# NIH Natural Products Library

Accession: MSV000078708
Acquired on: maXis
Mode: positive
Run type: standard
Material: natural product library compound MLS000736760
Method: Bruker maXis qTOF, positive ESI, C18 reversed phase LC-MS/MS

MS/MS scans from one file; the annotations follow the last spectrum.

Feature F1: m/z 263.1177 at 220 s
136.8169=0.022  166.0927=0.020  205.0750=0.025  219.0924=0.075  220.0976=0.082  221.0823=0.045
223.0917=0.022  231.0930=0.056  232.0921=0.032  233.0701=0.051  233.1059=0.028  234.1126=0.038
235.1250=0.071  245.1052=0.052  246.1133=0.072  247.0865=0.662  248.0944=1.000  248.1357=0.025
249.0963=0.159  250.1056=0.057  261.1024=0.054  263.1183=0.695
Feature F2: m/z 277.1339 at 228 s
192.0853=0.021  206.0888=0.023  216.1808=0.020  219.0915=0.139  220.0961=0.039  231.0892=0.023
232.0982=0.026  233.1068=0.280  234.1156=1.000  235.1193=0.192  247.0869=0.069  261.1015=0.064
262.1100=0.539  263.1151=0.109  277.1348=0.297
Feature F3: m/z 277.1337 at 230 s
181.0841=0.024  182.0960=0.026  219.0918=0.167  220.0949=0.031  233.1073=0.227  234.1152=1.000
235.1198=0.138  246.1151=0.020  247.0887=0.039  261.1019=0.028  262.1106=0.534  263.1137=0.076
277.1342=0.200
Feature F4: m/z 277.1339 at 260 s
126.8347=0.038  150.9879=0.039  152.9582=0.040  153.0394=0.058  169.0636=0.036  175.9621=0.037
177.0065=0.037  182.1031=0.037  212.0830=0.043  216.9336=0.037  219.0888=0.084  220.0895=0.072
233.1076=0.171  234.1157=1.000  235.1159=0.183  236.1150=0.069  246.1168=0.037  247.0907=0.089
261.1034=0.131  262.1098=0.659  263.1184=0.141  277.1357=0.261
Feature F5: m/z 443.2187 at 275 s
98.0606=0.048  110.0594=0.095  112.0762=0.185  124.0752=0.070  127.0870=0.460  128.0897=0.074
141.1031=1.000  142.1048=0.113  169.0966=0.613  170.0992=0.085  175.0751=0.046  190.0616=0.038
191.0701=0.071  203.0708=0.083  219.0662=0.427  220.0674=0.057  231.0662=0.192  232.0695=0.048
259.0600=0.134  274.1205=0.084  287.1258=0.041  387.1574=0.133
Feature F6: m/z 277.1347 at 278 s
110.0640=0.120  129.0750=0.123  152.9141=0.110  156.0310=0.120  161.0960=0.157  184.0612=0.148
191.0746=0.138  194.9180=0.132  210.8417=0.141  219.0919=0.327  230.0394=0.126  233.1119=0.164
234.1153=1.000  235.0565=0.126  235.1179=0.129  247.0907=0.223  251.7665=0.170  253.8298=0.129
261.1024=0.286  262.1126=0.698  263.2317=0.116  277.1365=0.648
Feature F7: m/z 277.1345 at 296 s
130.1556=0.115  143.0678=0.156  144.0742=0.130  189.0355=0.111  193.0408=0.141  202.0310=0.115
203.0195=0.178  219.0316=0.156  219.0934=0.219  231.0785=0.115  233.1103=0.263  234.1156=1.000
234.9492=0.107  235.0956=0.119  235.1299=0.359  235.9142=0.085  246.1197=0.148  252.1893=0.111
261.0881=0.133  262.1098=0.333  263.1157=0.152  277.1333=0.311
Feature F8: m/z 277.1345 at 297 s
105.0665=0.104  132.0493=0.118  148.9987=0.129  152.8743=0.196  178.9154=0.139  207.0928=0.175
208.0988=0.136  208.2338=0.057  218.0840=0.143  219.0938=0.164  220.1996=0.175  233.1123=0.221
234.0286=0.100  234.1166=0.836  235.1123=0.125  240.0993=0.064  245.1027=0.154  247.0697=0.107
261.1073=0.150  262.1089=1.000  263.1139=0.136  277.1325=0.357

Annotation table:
F1 (263.1177): Composition C17H15N2O+; not identified further.
Peak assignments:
263.1183 C17H15N2O+ precursor
247.0865 C16H11N2O+ loss of CH4
245.1052 C17H13N2+ loss of H2O
235.1250 C16H15N2+ loss of CO
233.0701 C15H9N2O+ loss of C2H6
231.0930 C16H11N2+ loss of CH4O
219.0924 C15H11N2+ loss of C2H4O
F2 (277.1339): Composition C18H17N2O+; not identified further.
Peak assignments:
277.1348 C18H17N2O+ precursor
261.1015 C17H13N2O+ loss of CH4
247.0869 C16H11N2O+ loss of C2H6
233.1068 C16H13N2+ loss of C2H4O
219.0915 C15H11N2+ loss of C3H6O
F3 (277.1337): Composition C18H17N2O+; not identified further.
Peak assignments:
277.1342 C18H17N2O+ precursor
233.1073 C16H13N2+ loss of C2H4O
219.0918 C15H11N2+ loss of C3H6O
F4 (277.1339): Composition C18H17N2O+; not identified further.
Peak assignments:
277.1357 C18H17N2O+ precursor
263.1184 C17H15N2O+ loss of CH2
261.1034 C17H13N2O+ loss of CH4
233.1076 C16H13N2+ loss of C2H4O
F5 (443.2187): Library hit: Cc1c(C)c2c(OCC(=O)N3CCC(C(N)=O)CC3)cc3c(c2oc1=O)CCC(C)(C)O3; C24H30N2O6; [M+H]+.
Peak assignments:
387.1574 C20H23N2O6+ loss of C4H8
259.0600 C14H11O5+
231.0662 C13H11O4+
219.0662 C12H11O4+
203.0708 C12H11O3+
191.0701 C11H11O3+
175.0751 C11H11O2+
169.0966 C8H13N2O2+ (*CC(=O)N1CCC(C(N)=O)CC1)
141.1031 C7H13N2O+
127.0870 C6H11N2O+ (*N1CCC(C(N)=O)CC1)
124.0752 C7H10NO+
112.0762 C6H10NO+
110.0594 C6H8NO+
98.0606 C5H8NO+
F6 (277.1347): Composition C18H17N2O+; not identified further.
Peak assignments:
277.1365 C18H17N2O+ precursor
261.1024 C17H13N2O+ loss of CH4
219.0919 C15H11N2+ loss of C3H6O
161.0960 C11H13O+
F7 (277.1345): Composition C18H17N2O+; not identified further.
Peak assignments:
277.1333 C18H17N2O+ precursor
233.1103 C16H13N2+ loss of C2H4O
231.0785 C17H11O+ loss of CH6N2
219.0934 C15H11N2+ loss of C3H6O
F8 (277.1345): Composition C18H17N2O+; not identified further.
Peak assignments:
277.1325 C18H17N2O+ precursor
235.1123 C17H15O+ loss of CH2N2
219.0938 C15H11N2+ loss of C3H6O
207.0928 C14H11N2+ loss of C4H6O
